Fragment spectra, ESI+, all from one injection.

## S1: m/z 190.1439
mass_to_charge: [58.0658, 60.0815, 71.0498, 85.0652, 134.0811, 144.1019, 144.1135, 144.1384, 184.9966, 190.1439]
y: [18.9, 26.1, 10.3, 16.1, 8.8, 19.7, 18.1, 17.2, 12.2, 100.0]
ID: Composition C9H20NO3+; not identified further. (p = 0.98). RT = 0.6 min.
Assigned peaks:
58.0658 C3H8N+
60.0815 C3H10N+
71.0498 C4H7O+
85.0652 C5H9O+
134.0811 C5H12NO3+
144.1019 C7H14NO2+
144.1384 C8H18NO+
190.1439 C9H20NO3+ (precursor)

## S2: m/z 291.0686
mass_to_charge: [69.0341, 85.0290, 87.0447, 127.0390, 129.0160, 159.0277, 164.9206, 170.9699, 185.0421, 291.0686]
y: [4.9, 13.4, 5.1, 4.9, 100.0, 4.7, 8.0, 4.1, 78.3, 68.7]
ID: C9H16NaO9+; most likely C9H16O9 as [M+Na]+. No structure assigned. (p = 0.97). RT = 0.6 min.
Ranked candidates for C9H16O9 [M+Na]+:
2-(beta-mannosyl)-glyceric acid, O=C(O)C(CO)OC1OC(CO)C(O)C(O)C1O 16%
beta-mannosylglycerate, O=C(OC1OC(CO)C(O)C(O)C1O)C(O)CO 4%
something else 80%
Assigned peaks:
69.0341 C4H5O+
85.0290 C4H5O2+
87.0447 C4H7O2+
127.0390 C6H7O3+
129.0160 C3H6NaO4+
159.0277 C4H8NaO5+
185.0421 C6H10NaO5+
291.0686 C9H16NaO9+ (precursor)

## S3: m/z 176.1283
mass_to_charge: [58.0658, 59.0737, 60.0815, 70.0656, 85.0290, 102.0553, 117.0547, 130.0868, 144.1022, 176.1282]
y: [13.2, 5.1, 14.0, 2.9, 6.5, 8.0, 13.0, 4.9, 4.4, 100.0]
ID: Composition C8H18NO3+; not identified further. (p = 1.00). RT = 0.7 min.
Assigned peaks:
58.0658 C3H8N+
60.0815 C3H10N+
70.0656 C4H8N+
85.0290 C4H5O2+
102.0553 C4H8NO2+
117.0547 C5H9O3+
130.0868 C6H12NO2+
144.1022 C7H14NO2+
176.1282 C8H18NO3+ (precursor)

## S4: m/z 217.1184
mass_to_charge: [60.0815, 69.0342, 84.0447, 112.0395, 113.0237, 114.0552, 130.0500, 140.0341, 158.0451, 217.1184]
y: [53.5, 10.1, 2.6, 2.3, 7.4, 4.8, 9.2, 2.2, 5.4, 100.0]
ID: Composition C9H17N2O4+; not identified further. Class: Carboxylic acids and derivatives. (p = 1.00). RT = 0.7 min.
Assigned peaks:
60.0815 C3H10N+
69.0342 C4H5O+
84.0447 C4H6NO+
112.0395 C5H6NO2+
113.0237 C5H5O3+
114.0552 C5H8NO2+
130.0500 C5H8NO3+
140.0341 C6H6NO3+
158.0451 C6H8NO4+
217.1184 C9H17N2O4+ (precursor)

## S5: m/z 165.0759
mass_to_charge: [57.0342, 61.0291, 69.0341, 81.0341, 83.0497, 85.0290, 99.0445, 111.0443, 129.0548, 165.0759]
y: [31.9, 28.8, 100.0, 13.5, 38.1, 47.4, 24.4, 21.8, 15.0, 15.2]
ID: Composition C6H13O5+; not identified further. Class: Organooxygen compounds. (p = 1.00). RT = 0.7 min.
Assigned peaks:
57.0342 C3H5O+
61.0291 C2H5O2+
69.0341 C4H5O+
81.0341 C5H5O+
83.0497 C5H7O+
85.0290 C4H5O2+
99.0445 C5H7O2+
111.0443 C6H7O2+
129.0548 C6H9O3+
165.0759 C6H13O5+ (precursor)

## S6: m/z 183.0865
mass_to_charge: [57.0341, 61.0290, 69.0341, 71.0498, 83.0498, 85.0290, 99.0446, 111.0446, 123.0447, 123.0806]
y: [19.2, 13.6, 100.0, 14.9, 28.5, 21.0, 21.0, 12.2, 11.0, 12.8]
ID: Tentative: Mannitol (C6H14O6, [M+H]+), OCC(O)C(O)C(O)C(O)CO, or a close isomer. RT = 0.7 min.
Assigned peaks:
57.0341 C3H5O+
61.0290 C2H5O2+
69.0341 C4H5O+
71.0498 C4H7O+
83.0498 C5H7O+
85.0290 C4H5O2+
99.0446 C5H7O2+
111.0446 C6H7O2+

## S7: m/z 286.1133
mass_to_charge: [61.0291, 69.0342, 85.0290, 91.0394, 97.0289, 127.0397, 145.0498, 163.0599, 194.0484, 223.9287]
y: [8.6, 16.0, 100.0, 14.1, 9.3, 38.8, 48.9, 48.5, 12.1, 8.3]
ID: C9H20NO9+; most likely C9H16O9 as [M+NH4]+. No structure assigned. (p = 0.96). RT = 0.7 min.
Assigned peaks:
61.0291 C2H5O2+
69.0342 C4H5O+
85.0290 C4H5O2+
91.0394 C3H7O3+
97.0289 C5H5O2+
127.0397 C6H7O3+
145.0498 C6H9O4+
163.0599 C6H11O5+

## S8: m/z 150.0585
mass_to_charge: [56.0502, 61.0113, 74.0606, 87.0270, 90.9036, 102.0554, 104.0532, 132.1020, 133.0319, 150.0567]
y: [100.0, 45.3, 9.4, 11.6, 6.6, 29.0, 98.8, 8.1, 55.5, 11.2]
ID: [M+H]+, C5H11NO2S, CSCCC(N)C(=O)O, Methionine [level 2]. Belongs to Carboxylic acids and derivatives. RT = 0.8 min.
Assigned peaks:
56.0502 C3H6N+
61.0113 C2H5S+
74.0606 C3H8NO+
87.0270 C4H7S+
102.0554 C4H8NO2+
104.0532 C4H10NS+
133.0319 C5H9O2S+

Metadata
Source given for the study: environmental samples
Instrument: Q Exactive HF
Preparation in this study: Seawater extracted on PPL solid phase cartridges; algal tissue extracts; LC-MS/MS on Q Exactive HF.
This injection: setting: kelp forest site 1; material: algal tissue extract
Project: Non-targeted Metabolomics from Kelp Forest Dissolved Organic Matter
